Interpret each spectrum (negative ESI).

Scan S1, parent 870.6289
78.9587, Intensität 244 "O3P-"
96.9696, Intensität 101 "H2O4P-"
133.1378, Intensität 19
152.9958, Intensität 476 "C3H6O5P-"
184.0520, Intensität 23
281.2490, Intensität 349 "C18H33O2-"
365.3430, Intensität 1000 "C24H45O2-"
366.3463, Intensität 28
417.2413, Intensität 32
460.8210, Intensität 23
501.3371, Intensität 348 "C27H50O6P-"
519.3453, Intensität 91 "C27H52O7P-"
542.9904, Intensität 24
576.8059, Intensität 36
594.4884, Intensität 22
610.0309, Intensität 22
668.8863, Intensität 20
783.5928, Intensität 328 "C45H84O8P- (loss of C3H5NO2)"
784.5948, Intensität 26
870.6182, Intensität 35 "C48H89NO10P- precursor"
Call: PS 18:1_24:1, C48H90NO10P, [M-H]-; phosphatidylserine by its class-specific fragments. Chain lengths come from the fragments; sn-positions and double-bond positions are open.

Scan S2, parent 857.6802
78.9588, Intensität 265 "O3P-"
80.9663, Intensität 14
83.0535, Intensität 12
87.9046, Intensität 13
116.0339, Intensität 14
168.0434, Intensität 573 "C4H11NO4P-"
197.1385, Intensität 18
431.1030, Intensität 15
432.4991, Intensität 16
440.8528, Intensität 15
458.8000, Intensität 15
728.0251, Intensität 17
797.6581, Intensität 1000 "C46H90N2O6P- (loss of C2H4O2)"
798.6587, Intensität 33
Call: [M+HCOO]- of SM 42:2;O2, C47H93N2O6P (rule-based lipid annotation).

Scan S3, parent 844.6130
78.9588, Intensität 233 "O3P-"
93.9089, Intensität 31
96.9697, Intensität 49 "H2O4P-"
152.9959, Intensität 450 "C3H6O5P-"
186.8509, Intensität 32
281.2497, Intensität 330 "C18H33O2-"
283.2645, Intensität 54 "C18H35O2-"
307.2647, Intensität 133 "C20H35O2-"
339.3269, Intensität 1000 "C22H43O2-"
345.1464, Intensität 35
417.2401, Intensität 35
475.3209, Intensität 293 "C25H48O6P-"
493.3316, Intensität 119 "C25H50O7P-"
627.6514, Intensität 34
640.3438, Intensität 38
757.5758, Intensität 332 "C43H82O8P- (loss of C3H5NO2)"
Call: Level 3: PS 18:1_22:0 | C46H88NO10P | [M-H]-. Chain lengths come from the fragments; sn-positions and double-bond positions are open.

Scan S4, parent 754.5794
78.9589, Intensität 13
122.0473, Intensität 11
177.8823, Intensität 11
279.2326, Intensität 44 "C18H31O2-"
307.2648, Intensität 1000 "C20H35O2-"
308.2684, Intensität 52
309.2786, Intensität 13
335.2952, Intensität 13
464.3150, Intensität 59 "C23H47NO6P-"
754.5772, Intensität 64 "C43H81NO7P- precursor"
Call: Lipid PE O-38:3 (C43H82NO7P, [M-H]-); chains and positions are not fixed. Estimated probability 0.99.

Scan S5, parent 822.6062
96.9698, Intensität 33
140.0127, Intensität 40
150.1985, Intensität 33
256.0472, Intensität 44
305.2494, Intensität 1000 "C20H33O2-"
337.3121, Intensität 422 "C22H41O2-"
561.3931, Intensität 39
622.7937, Intensität 52
651.7793, Intensität 34
Call: phosphatidylethanolamine; PE 20:3_22:1; C47H86NO8P; [M-H]-. Chain lengths come from the fragments; sn-positions and double-bond positions are open.

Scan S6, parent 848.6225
59.0136, Intensität 24
66.9740, Intensität 24
93.0867, Intensität 26
140.0115, Intensität 34
148.8509, Intensität 28
199.1449, Intensität 29
230.2079, Intensität 34
259.2450, Intensität 46
261.2084, Intensität 31
303.2332, Intensität 1000 "C20H31O2-"
333.2804, Intensität 72 "C22H37O2-"
365.3433, Intensität 533 "C24H45O2-"
389.0804, Intensität 30
409.3723, Intensität 32
438.8373, Intensität 45
456.8473, Intensität 57
498.8455, Intensität 32
562.3881, Intensität 40 "C29H57NO7P-"
713.5291, Intensität 37
848.6203, Intensität 63 "C49H87NO8P- precursor"
Call: Head-group and chain ions give phosphatidylethanolamine: PE 20:4_24:1, C49H88NO8P, [M-H]-. Chain lengths come from the fragments; sn-positions and double-bond positions are open.

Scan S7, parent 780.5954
78.9587, Intensität 21
140.0118, Intensität 22
196.0386, Intensität 20
333.2805, Intensität 1000 "C22H37O2-"
334.2838, Intensität 40
446.3054, Intensität 35
464.3148, Intensität 92 "C23H47NO6P-"
780.5948, Intensität 89 "C45H83NO7P- precursor"
Call: Likely formula C45H84NO7P ([M-H]-, ion C45H83NO7P-). Estimated probability 0.99.

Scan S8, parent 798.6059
140.0125, Intensität 45 "C2H7NO4P-"
156.1384, Intensität 12
196.0380, Intensität 17
253.2199, Intensität 13
281.2490, Intensität 1000 "C18H33O2-"
282.2521, Intensität 18
290.9955, Intensität 12
309.2788, Intensität 26
337.3122, Intensität 318 "C22H41O2-"
394.8148, Intensität 12
471.9940, Intensität 12
524.6063, Intensität 14
549.4836, Intensität 13
626.2769, Intensität 16
798.6046, Intensität 91 "C45H85NO8P- precursor"
Call: Level 3: PE 18:1_22:1 | C45H86NO8P | [M-H]-.

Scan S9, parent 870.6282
75.1101, Intensität 41
78.9587, Intensität 163 "O3P-"
102.9257, Intensität 40
152.9957, Intensität 267 "C3H6O5P-"
279.2328, Intensität 186 "C18H31O2-"
281.2491, Intensität 1000 "C18H33O2-"
309.2791, Intensität 179 "C20H37O2-"
311.2961, Intensität 226 "C20H39O2-"
333.2798, Intensität 50 "C22H37O2-"
339.3282, Intensität 164 "C22H43O2-"
365.3407, Intensität 102
367.3586, Intensität 363 "C24H47O2-"
460.8147, Intensität 58
478.8269, Intensität 81
503.3522, Intensität 186 "C27H52O6P-"
576.8136, Intensität 58
772.5876, Intensität 356 "C43H83NO8P- (loss of C5H6O2)"
783.5947, Intensität 206
Call: Lipid: PS 42:2 (C48H90NO10P, [M-H]-).

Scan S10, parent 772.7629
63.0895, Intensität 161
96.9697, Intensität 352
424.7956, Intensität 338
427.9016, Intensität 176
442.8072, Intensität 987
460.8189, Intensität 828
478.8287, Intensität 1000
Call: No confident match or formula.

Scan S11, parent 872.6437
78.9588, Intensität 198 "O3P-"
87.9137, Intensität 58
152.9956, Intensität 397 "C3H6O5P-"
281.2491, Intensität 466 "C18H33O2-"
367.3582, Intensität 1000 "C24H47O2-"
417.2421, Intensität 65
491.1224, Intensität 44
503.3526, Intensität 235 "C27H52O6P-"
521.3599, Intensität 65 "C27H54O7P-"
785.6142, Intensität 285
Call: Likely formula C48H92NO10P ([M-H]-, ion C48H91NO10P-). Class: Glycerophospholipids. Estimated probability 0.99.

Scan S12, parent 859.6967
78.9588, Intensität 290 "O3P-"
94.1141, Intensität 12
112.0885, Intensität 10
117.8717, Intensität 11
168.0434, Intensität 630 "C4H11NO4P-"
268.9536, Intensität 11
395.4871, Intensität 12
444.6552, Intensität 17
451.9371, Intensität 12
461.2369, Intensität 11
475.9466, Intensität 13
586.9104, Intensität 12
642.3605, Intensität 13
717.4856, Intensität 11
773.9600, Intensität 12
799.6730, Intensität 1000 "C46H92N2O6P- (loss of C2H4O2)"
800.6853, Intensität 81
Call: SM 42:1;O2, C47H95N2O6P, [M+HCOO]-; sphingomyelin by its class-specific fragments. Only the total of carbons and double bonds is known.

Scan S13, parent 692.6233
53.9696, Intensität 95
62.0486, Intensität 114
179.1645, Intensität 138
184.8837, Intensität 130
252.2257, Intensität 146
302.0608, Intensität 131
305.2221, Intensität 129
341.3344, Intensität 139
371.9477, Intensität 130
385.9190, Intensität 141
390.3736, Intensität 259 "C26H48NO-"
406.3728, Intensität 158
646.6147, Intensität 1000 "C42H80NO3- (loss of CH2O2)"
Call: Lipid Cer 42:2;O2 (C42H81NO3, [M+HCOO]-); chains and positions are not fixed. Estimated probability 0.98.

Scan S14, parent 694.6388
96.9697, Intensität 130
237.2223, Intensität 115 "C16H29O-"
366.3761, Intensität 77
392.3926, Intensität 470
591.9903, Intensität 66
597.2419, Intensität 65
600.6136, Intensität 76
616.6049, Intensität 94 "C41H78NO2- (loss of C2H6O3)"
648.6333, Intensität 1000 "C42H82NO3- (loss of CH2O2)"
649.6390, Intensität 90
681.7032, Intensität 84
Call: The ion is C43H84NO5-. Class: Sphingolipids. Estimated probability 1.00.

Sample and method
Species: Homo sapiens
Acquired on: Thermo Q Exactive Orbitrap
Preparation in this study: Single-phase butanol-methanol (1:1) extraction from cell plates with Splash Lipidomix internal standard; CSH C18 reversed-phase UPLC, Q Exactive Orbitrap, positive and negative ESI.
Strain: LNCaP AI
Extract: butanol-methanol (1:1)
Method: negative polarity, reversed-phase C18
Material: LNCaP AI cells
Run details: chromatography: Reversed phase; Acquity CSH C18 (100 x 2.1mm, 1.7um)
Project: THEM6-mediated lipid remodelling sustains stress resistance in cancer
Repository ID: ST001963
